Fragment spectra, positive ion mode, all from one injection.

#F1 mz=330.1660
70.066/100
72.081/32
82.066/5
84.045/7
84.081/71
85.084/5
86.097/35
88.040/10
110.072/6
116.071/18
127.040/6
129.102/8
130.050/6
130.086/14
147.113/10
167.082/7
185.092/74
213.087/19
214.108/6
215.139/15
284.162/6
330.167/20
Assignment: Ion C14H24N3O6+, likely [M+H]+ of C14H23N3O6; structure open. (p = 0.98). Observed at 0.6 min.
Annotated peaks: 70.066 C4H8N+; 72.081 C4H10N+; 82.066 C5H8N+; 84.045 C4H6NO+; 84.081 C5H10N+; 86.097 C5H12N+; 88.040 C3H6NO2+; 110.072 C5H8N3+; 116.071 C5H10NO2+; 127.040 C6H7O3+; 129.102 C6H13N2O+; 130.050 C5H8NO3+; 130.086 C6H12NO2+; 147.113 C6H15N2O2+ (C8H9NO4 lost); 167.082 C8H11N2O2+ (C6H13NO4 lost); 185.092 C8H13N2O3+ (C6H11NO3 lost); 213.087 C9H13N2O4+ (C5H11NO2 lost); 214.108 C10H16NO4+ (C4H8N2O2 lost); 215.139 C10H19N2O3+ (C4H5NO3 lost); 284.162 C13H22N3O4+ (CH2O2 lost); 330.167 C14H24N3O6+ (precursor)

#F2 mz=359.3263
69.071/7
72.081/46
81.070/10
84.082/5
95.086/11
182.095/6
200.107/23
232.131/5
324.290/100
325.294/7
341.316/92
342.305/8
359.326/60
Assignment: Ion C20H43N2O3+, likely [M+H]+ of C20H42N2O3; structure open. (p = 0.85). Observed at 4.7 min.
Candidates for C20H42N2O3 [M+H]+, with the chance of each: NCCCCNC(=O)CCCCCCCCC(O)CCCCCCO (in silico), p=0.08; NCCCCNC(=O)CCCCCCCC(O)CCCCCCCO (in silico), p=0.07; none of these, p=0.85
Annotated peaks: 69.071 C5H9+; 72.081 C4H10N+; 81.070 C6H9+; 84.082 C5H10N+; 95.086 C7H11+; 324.290 C20H38NO2+ (H2O + NH3 lost); 341.316 C20H41N2O2+ (H2O lost); 359.326 C20H43N2O3+ (precursor)

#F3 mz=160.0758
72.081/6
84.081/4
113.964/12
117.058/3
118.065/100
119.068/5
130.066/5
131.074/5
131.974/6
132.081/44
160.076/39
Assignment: The ion is C10H10NO+. Class: Indoles and derivatives. Possibly formed in the source. (p = 1.00). Observed at 2.8 min.
Annotated peaks: 118.065 C8H8N+ (C2H2O lost); 130.066 C9H8N+ (CH2O lost); 132.081 C9H10N+ (CO lost); 160.076 C10H10NO+ (precursor)

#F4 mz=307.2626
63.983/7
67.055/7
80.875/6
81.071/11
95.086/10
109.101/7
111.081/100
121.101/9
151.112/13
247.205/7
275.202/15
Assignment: Ion C20H35O2+, likely [M+H]+ of C20H34O2; structure open. (p = 1.00). Observed at 4.9 min.
Annotated peaks: 67.055 C5H7+; 81.071 C6H9+; 95.086 C7H11+; 109.101 C8H13+ (C12H22O2 lost); 111.081 C7H11O+ (C13H24O lost); 121.101 C9H13+ (C11H22O2 lost); 151.112 C10H15O+ (C10H20O lost); 247.205 C17H27O+ (C3H8O lost)

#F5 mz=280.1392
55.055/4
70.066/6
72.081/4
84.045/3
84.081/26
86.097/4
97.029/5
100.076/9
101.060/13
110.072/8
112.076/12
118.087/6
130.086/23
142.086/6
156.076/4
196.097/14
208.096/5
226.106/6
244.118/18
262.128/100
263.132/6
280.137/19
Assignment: Ion C11H22NO7+, likely [M+H]+ of C11H21NO7; structure open. (p = 0.91). Observed at 0.3 min.
Candidates for C11H21NO7 [M+H]+, with the chance of each: CC(C)C(NCC(=O)C(O)C(O)C(O)CO)C(=O)O, p=0.14; N-(1-Deoxy-1-fructosyl)valine, CC(C)C(NCC1(O)OC(CO)C(O)C1O)C(=O)O, p=0.11; N-(1-deoxy-fructopyranos-1-yl)-valine betaine, CC(C)C(NCC1(O)OCC(O)C(O)C1O)C(=O)O, p=0.09; none of these, p=0.66
Annotated peaks: 70.066 C4H8N+; 84.081 C5H10N+ (C6H12O7 lost); 97.029 C5H5O2+ (C6H17NO5 lost); 100.076 C5H10NO+ (C6H12O6 lost); 101.060 C5H9O2+ (C6H13NO5 lost); 112.076 C6H10NO+ (C5H12O6 lost); 118.087 C5H12NO2+ (C6H10O5 lost); 130.086 C6H12NO2+ (C5H10O5 lost); 142.086 C7H12NO2+ (C4H10O5 lost); 196.097 C10H14NO3+ (CH8O4 lost); 244.118 C11H18NO5+ (2 H2O lost); 262.128 C11H20NO6+ (H2O lost); 280.137 C11H22NO7+ (precursor)

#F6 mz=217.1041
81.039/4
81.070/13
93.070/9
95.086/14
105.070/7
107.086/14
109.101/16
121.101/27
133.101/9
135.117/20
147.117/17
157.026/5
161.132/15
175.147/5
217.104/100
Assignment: Formula only (level 4): ion C14H17S+; adduct uncertain. Observed at 6.7 min.
Annotated peaks: 81.070 C6H9+ (C8H8S lost); 93.070 C7H9+ (C7H8S lost); 95.086 C7H11+ (C7H6S lost); 105.070 C8H9+ (C6H8S lost); 107.086 C8H11+ (C6H6S lost); 109.101 C8H13+ (C6H4S lost); 121.101 C9H13+ (C5H4S lost); 133.101 C10H13+ (C4H4S lost); 135.117 C10H15+ (C4H2S lost); 147.117 C11H15+ (C3H2S lost); 217.104 C14H17S+ (precursor)

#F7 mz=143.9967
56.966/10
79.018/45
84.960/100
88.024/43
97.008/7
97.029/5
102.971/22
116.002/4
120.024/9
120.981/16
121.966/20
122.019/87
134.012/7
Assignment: No confident match or formula. Observed at 5.6 min.

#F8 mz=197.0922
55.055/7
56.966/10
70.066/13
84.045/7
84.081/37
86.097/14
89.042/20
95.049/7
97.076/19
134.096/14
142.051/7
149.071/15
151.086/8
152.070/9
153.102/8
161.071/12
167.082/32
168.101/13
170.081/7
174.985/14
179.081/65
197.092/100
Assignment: Ion formula probably C9H13N2O3+. (p = 0.80). Observed at 0.7 min.
Annotated peaks: 55.055 C4H7+ (C5H6N2O3 lost); 70.066 C4H8N+ (C5H5NO3 lost); 84.045 C4H6NO+ (C5H7NO2 lost); 84.081 C5H10N+ (C4H3NO3 lost); 95.049 C6H7O+ (C3H6N2O2 lost); 97.076 C5H9N2+ (C4H4O3 lost); 142.051 C6H8NO3+ (C3H5N lost); 149.071 C8H9N2O+ (CH4O2 lost); 151.086 C8H11N2O+ (CH2O2 lost); 152.070 C8H10NO2+ (CH3NO lost); 153.102 C8H13N2O+ (CO2 lost); 161.071 C9H9N2O+ (2 H2O lost); 167.082 C8H11N2O2+ (CH2O lost); 170.081 C8H12NO3+ (HCN lost); 179.081 C9H11N2O2+ (H2O lost); 197.092 C9H13N2O3+ (precursor)

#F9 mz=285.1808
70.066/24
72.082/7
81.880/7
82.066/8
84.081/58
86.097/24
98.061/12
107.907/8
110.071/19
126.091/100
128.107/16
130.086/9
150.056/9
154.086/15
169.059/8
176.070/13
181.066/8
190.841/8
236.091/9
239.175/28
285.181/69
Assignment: Ion C14H25N2O4+, likely [M+H]+ of C14H24N2O4; structure open. (p = 0.84). Observed at 0.8 min.
Candidates for C14H24N2O4 [M+H]+, with the chance of each: CCC(C)C(NC(=O)C1CCCN(C(C)=O)C1)C(=O)O, p=0.14; none of these, p=0.86
Annotated peaks: 70.066 C4H8N+; 72.082 C4H10N+; 82.066 C5H8N+; 84.081 C5H10N+; 86.097 C5H12N+ (C9H13NO4 lost); 98.061 C5H8NO+ (C9H17NO3 lost); 126.091 C7H12NO+ (C7H13NO3 lost); 128.107 C7H14NO+ (C7H11NO3 lost); 130.086 C6H12NO2+ (C8H13NO2 lost); 150.056 C8H8NO2+ (C6H17NO2 lost); 154.086 C8H12NO2+ (C6H13NO2 lost); 239.175 C13H23N2O2+ (CH2O2 lost); 285.181 C14H25N2O4+ (precursor)

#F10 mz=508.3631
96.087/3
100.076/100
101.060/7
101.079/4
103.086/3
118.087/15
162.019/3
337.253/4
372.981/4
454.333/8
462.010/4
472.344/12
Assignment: Ion C29H50NO6+, likely [M+H]+ of C29H49NO6; structure open. (p = 0.95). Observed at 4.3 min.
Annotated peaks: 100.076 C5H10NO+; 101.060 C5H9O2+; 118.087 C5H12NO2+; 454.333 C29H44NO3+ (3 H2O lost); 472.344 C29H46NO4+ (2 H2O lost)

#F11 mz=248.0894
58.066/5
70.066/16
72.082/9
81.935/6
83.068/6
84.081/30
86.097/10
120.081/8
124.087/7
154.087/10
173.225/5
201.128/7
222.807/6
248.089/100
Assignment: The ion is C11H15NNaO4+. Another ion of the same compound would help confirm this. (p = 0.94). Observed at 2.6 min.
Annotated peaks: 58.066 C3H8N+ (C8H7NaO4 lost); 70.066 C4H8N+ (C7H7NaO4 lost); 72.082 C4H10N+ (C7H5NaO4 lost); 84.081 C5H10N+ (C6H5NaO4 lost); 86.097 C5H12N+ (C6H3NaO4 lost); 120.081 C8H10N+ (C3H5NaO4 lost); 154.087 C8H12NO2+ (C3H3NaO2 lost); 248.089 C11H15NNaO4+ (precursor)

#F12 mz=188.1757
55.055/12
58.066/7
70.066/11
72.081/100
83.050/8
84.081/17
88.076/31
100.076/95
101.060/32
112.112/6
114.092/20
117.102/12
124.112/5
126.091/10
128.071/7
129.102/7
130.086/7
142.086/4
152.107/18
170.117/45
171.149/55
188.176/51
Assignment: Ion C9H22N3O+, likely [M+H]+ of C9H21N3O; structure open. (p = 0.98). Observed at 0.3 min.
Candidates for C9H21N3O [M+H]+, with the chance of each: N1-Acetylspermidine, CC(=O)NCCCNCCCCN, p=0.28; none of these, p=0.72
Annotated peaks: 55.055 C4H7+ (C5H15N3O lost); 58.066 C3H8N+ (C6H14N2O lost); 70.066 C4H8N+ (C5H14N2O lost); 72.081 C4H10N+ (C5H12N2O lost); 83.050 C5H7O+ (C4H15N3 lost); 84.081 C5H10N+ (C4H12N2O lost); 88.076 C4H10NO+ (C5H12N2 lost); 100.076 C5H10NO+ (C4H12N2 lost); 112.112 C7H14N+ (C2H8N2O lost); 114.092 C6H12NO+ (C3H10N2 lost); 117.102 C5H13N2O+ (C4H9N lost); 124.112 C8H14N+ (CH8N2O lost); 129.102 C6H13N2O+ (C3H9N lost); 171.149 C9H19N2O+ (NH3 lost); 188.176 C9H22N3O+ (precursor)

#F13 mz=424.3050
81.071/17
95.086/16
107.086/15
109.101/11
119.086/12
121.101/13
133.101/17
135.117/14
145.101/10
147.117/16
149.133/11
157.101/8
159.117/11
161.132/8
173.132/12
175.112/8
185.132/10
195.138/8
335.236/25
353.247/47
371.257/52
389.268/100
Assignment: The ion is C24H42NO5+. (p = 1.00). Observed at 4.9 min.
Annotated peaks: 81.071 C6H9+; 95.086 C7H11+; 107.086 C8H11+; 109.101 C8H13+; 119.086 C9H11+; 121.101 C9H13+; 133.101 C10H13+; 135.117 C10H15+; 145.101 C11H13+; 147.117 C11H15+; 149.133 C11H17+; 157.101 C12H13+; 159.117 C12H15+; 161.132 C12H17+; 173.132 C13H17+; 175.112 C12H15O+; 185.132 C14H17+; 195.138 C12H19O2+; 353.247 C24H33O2+ (H9NO3 lost); 371.257 C24H35O3+ (2 H2O + NH3 lost); 389.268 C24H37O4+ (H2O + NH3 lost)

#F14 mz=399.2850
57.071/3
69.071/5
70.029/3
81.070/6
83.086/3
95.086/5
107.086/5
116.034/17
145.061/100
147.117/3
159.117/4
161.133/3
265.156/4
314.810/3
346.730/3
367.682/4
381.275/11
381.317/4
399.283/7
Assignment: The ion is C21H39N2O5+. (p = 0.92). Observed at 6.1 min.
Annotated peaks: 69.071 C5H9+; 81.070 C6H9+; 95.086 C7H11+; 107.086 C8H11+; 116.034 C4H6NO3+; 145.061 C5H9N2O3+; 159.117 C12H15+; 381.275 C21H37N2O4+ (H2O lost); 399.283 C21H39N2O5+ (precursor)

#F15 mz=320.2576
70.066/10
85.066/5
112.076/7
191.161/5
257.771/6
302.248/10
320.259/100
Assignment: The ion is C20H34NO2+. (p = 0.98). Observed at 4.0 min.
Annotated peaks: 70.066 C4H8N+; 85.066 C5H9O+; 112.076 C6H10NO+; 302.248 C20H32NO+ (H2O lost); 320.259 C20H34NO2+ (precursor)

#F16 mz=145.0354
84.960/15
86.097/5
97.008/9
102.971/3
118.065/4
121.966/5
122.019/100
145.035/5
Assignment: No confident match or formula. Observed at 2.0 min.

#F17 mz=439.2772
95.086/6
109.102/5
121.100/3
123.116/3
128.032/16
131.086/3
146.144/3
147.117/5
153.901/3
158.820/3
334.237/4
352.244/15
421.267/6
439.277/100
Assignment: Ion C21H40N2NaO6+, likely [M+Na]+ of C21H40N2O6; structure open. Class: Carboxylic acids and derivatives. (p = 0.93). Observed at 6.0 min.
Candidates for C21H40N2O6 [M+Na]+, with the chance of each: CCCCCCCCCCCCCC(O)CC(=O)NCC(=O)NC(CO)C(=O)O (in silico), p=0.09; CC(C)CCCCCCCCCCC(O)CC(=O)NCC(=O)NC(CO)C(=O)O (in silico), p=0.07; none of these, p=0.84
Annotated peaks: 95.086 C7H11+; 109.102 C8H13+; 121.100 C9H13+; 123.116 C9H15+; 128.032 C3H7NNaO3+; 131.086 C10H11+; 147.117 C11H15+; 421.267 C21H38N2NaO5+ (H2O lost); 439.277 C21H40N2NaO6+ (precursor)

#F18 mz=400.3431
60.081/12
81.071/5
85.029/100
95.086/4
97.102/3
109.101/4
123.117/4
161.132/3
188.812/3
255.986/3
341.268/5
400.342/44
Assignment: Lipid: CAR 16:0 (C23H45NO4, [M+H]+). Branching and the place of the chain on the backbone are not determined. Observed at 6.7 min.
Annotated peaks: 60.081 C3H10N+; 81.071 C6H9+; 85.029 C4H5O2+; 95.086 C7H11+; 341.268 C20H37O4+ (C3H9N lost); 400.342 C23H46NO4+ (precursor)

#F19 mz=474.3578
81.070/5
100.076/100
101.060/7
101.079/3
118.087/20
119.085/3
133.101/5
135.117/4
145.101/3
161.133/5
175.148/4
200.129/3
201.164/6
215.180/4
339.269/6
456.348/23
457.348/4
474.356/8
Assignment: The ion is C29H48NO4+. (p = 1.00). Observed at 4.8 min.
Annotated peaks: 81.070 C6H9+; 100.076 C5H10NO+; 101.060 C5H9O2+; 118.087 C5H12NO2+; 133.101 C10H13+; 161.133 C12H17+; 201.164 C15H21+; 339.269 C24H35O+ (C5H13NO3 lost); 456.348 C29H46NO3+ (H2O lost); 474.356 C29H48NO4+ (precursor)

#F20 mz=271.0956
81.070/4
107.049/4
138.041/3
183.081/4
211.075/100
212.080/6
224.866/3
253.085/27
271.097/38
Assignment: The ion is C16H15O4+. (p = 0.98). Observed at 3.9 min.
Annotated peaks: 107.049 C7H7O+ (C9H8O3 lost); 211.075 C14H11O2+ (C2H4O2 lost); 253.085 C16H13O3+ (H2O lost); 271.097 C16H15O4+ (precursor)

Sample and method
Sample origin: Rattus norvegicus
Instrument: Q Exactive
Study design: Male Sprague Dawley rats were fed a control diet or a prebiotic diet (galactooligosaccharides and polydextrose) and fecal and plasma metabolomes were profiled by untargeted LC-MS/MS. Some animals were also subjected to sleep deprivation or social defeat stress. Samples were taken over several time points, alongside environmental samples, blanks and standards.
Sample: latitude and longitude as deposited: 42.06 N, 87.67 W; treatment: prebiotic diet (GOS and polydextrose); time: time point 1; method: C18 reverse phase, positive mode, Q Exactive; material: feces; extract: methanol-water methanol-water (1:1); strain: Sprague Dawley
Dataset: ONR Primary - Stool and Plasma
MassIVE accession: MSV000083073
